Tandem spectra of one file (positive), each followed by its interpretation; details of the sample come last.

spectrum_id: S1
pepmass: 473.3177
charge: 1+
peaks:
  - {mz: 57.070, intensity: 17.97, ann: "C4H9+"}
  - {mz: 164.902, intensity: 4.59}
  - {mz: 211.253, intensity: 6.07}
  - {mz: 249.067, intensity: 48.22, ann: "C13H14O3P+"}
  - {mz: 303.321, intensity: 8.67}
  - {mz: 305.130, intensity: 61.08, ann: "C17H22O3P+ (loss of C12H24)"}
  - {mz: 307.875, intensity: 4.48}
  - {mz: 361.193, intensity: 100.00, ann: "C21H30O3P+ (loss of C8H16)"}
  - {mz: 386.728, intensity: 6.55}
  - {mz: 417.253, intensity: 21.61}
Interpretation: Ion C29H46O3P+, likely [M+H]+ of C29H45O3P; structure open. Class: Benzene and substituted derivatives. Eluted at 6.5 min.
Structure candidates for C29H45O3P [M+H]+, most likely first: CC(C)(C)c1ccc(OP(C)(=O)Oc2ccc(C(C)(C)C)cc2C(C)(C)C)c(C(C)(C)C)c1 0.25; bis(2,4-ditert-butylphenyl) methyl phosphite, COP(Oc1ccc(C(C)(C)C)cc1C(C)(C)C)Oc1ccc(C(C)(C)C)cc1C(C)(C)C 0.14; Cc1cc(C(C)(C)C)c(OP(O)Oc2ccc(C(C)(C)C)cc2C(C)(C)C)c(C(C)(C)C)c1 0.11; other 0.50

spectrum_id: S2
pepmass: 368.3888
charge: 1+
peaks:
  - {mz: 57.071, intensity: 6.28, ann: "C4H9+"}
  - {mz: 130.159, intensity: 24.39, ann: "C8H20N+"}
  - {mz: 149.839, intensity: 3.31}
  - {mz: 216.910, intensity: 3.47}
  - {mz: 256.262, intensity: 3.85}
  - {mz: 312.326, intensity: 13.98, ann: "C20H42NO+ (loss of C4H8)"}
  - {mz: 324.797, intensity: 3.18}
  - {mz: 368.388, intensity: 100.00, ann: "precursor"}
Interpretation: Ion C24H50NO+, likely [M+H]+ of C24H49NO; structure open. Class: Fatty Acyls. Eluted at 7.1 min.
Structure candidates for C24H49NO [M+H]+, most likely first: N,N-dibutylhexadecanamide, CCCCCCCCCCCCCCCC(=O)N(CCCC)CCCC 0.50; other 0.50

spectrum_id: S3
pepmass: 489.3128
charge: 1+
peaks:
  - {mz: 57.071, intensity: 28.91, ann: "C4H9+"}
  - {mz: 71.907, intensity: 6.62}
  - {mz: 167.956, intensity: 5.47}
  - {mz: 220.957, intensity: 25.29}
  - {mz: 265.063, intensity: 65.38, ann: "C13H14O4P+"}
  - {mz: 321.125, intensity: 69.09, ann: "C17H22O4P+ (loss of C12H24)"}
  - {mz: 377.187, intensity: 100.00, ann: "C21H30O4P+ (loss of C8H16)"}
  - {mz: 433.249, intensity: 9.36}
Interpretation: Ion C29H46O4P+, likely [M+H]+ of C29H45O4P; structure open. Class: Organic phosphoric acids and derivatives. Eluted at 6.6 min.
Structure candidates for C29H45O4P [M+H]+, most likely first: bis(2,4-ditert-butylphenyl) methyl phosphate, COP(=O)(Oc1ccc(C(C)(C)C)cc1C(C)(C)C)Oc1ccc(C(C)(C)C)cc1C(C)(C)C 0.30; Cc1cc(C(C)(C)C)c(OP(=O)(O)Oc2ccc(C(C)(C)C)cc2C(C)(C)C)c(C(C)(C)C)c1 (in silico) 0.08; other 0.62

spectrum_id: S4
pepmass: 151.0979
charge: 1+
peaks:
  - {mz: 67.030, intensity: 5.97, ann: "C3H3N2+ (loss of C4H8N2)"}
  - {mz: 68.050, intensity: 12.48, ann: "C4H6N+ (loss of C3H5N3)"}
  - {mz: 69.045, intensity: 10.71, ann: "C3H5N2+ (loss of C4H6N2)"}
  - {mz: 83.061, intensity: 13.62, ann: "C4H7N2+ (loss of C3H4N2)"}
  - {mz: 84.056, intensity: 5.03, ann: "C3H6N3+ (loss of C4H5N)"}
  - {mz: 93.046, intensity: 6.17, ann: "C5H5N2+ (loss of C2H6N2)"}
  - {mz: 109.077, intensity: 11.27, ann: "C6H9N2+ (loss of CH2N2)"}
  - {mz: 110.072, intensity: 50.54, ann: "C5H8N3+ (loss of C2H3N)"}
  - {mz: 111.079, intensity: 91.80}
  - {mz: 124.087, intensity: 13.90, ann: "C6H10N3+ (loss of HCN)"}
  - {mz: 134.071, intensity: 10.07, ann: "C7H8N3+ (loss of NH3)"}
  - {mz: 151.098, intensity: 100.00, ann: "precursor"}
Interpretation: Composition C7H11N4+; not identified further. Eluted at 8.0 min.

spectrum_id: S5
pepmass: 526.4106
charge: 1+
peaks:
  - {mz: 56.050, intensity: 11.99, ann: "C3H6N+"}
  - {mz: 57.070, intensity: 10.14, ann: "C4H9+"}
  - {mz: 58.066, intensity: 14.73, ann: "C3H8N+"}
  - {mz: 67.055, intensity: 8.78, ann: "C5H7+"}
  - {mz: 74.060, intensity: 5.79, ann: "C3H8NO+"}
  - {mz: 74.097, intensity: 6.94, ann: "C4H12N+"}
  - {mz: 81.070, intensity: 82.03, ann: "C6H9+"}
  - {mz: 95.086, intensity: 9.87, ann: "C7H11+"}
  - {mz: 96.081, intensity: 6.86, ann: "C6H10N+"}
  - {mz: 115.039, intensity: 33.86, ann: "C5H7O3+"}
  - {mz: 123.117, intensity: 100.00, ann: "C9H15+"}
  - {mz: 133.086, intensity: 5.74}
  - {mz: 138.128, intensity: 26.46, ann: "C9H16N+"}
  - {mz: 220.024, intensity: 5.83}
Interpretation: Best ion formula, uncertain: C30H56NO6+. Eluted at 6.8 min.

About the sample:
The study covers: Botrytis cinerea, Bacillus subtilis
Mass spectrometer: Q Exactive HF
Study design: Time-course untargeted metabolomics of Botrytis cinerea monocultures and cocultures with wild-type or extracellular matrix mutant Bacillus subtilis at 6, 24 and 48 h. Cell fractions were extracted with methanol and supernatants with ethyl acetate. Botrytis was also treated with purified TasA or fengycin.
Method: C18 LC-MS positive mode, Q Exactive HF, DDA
Project: Botrytis-Bacillus - Interaction
Tags: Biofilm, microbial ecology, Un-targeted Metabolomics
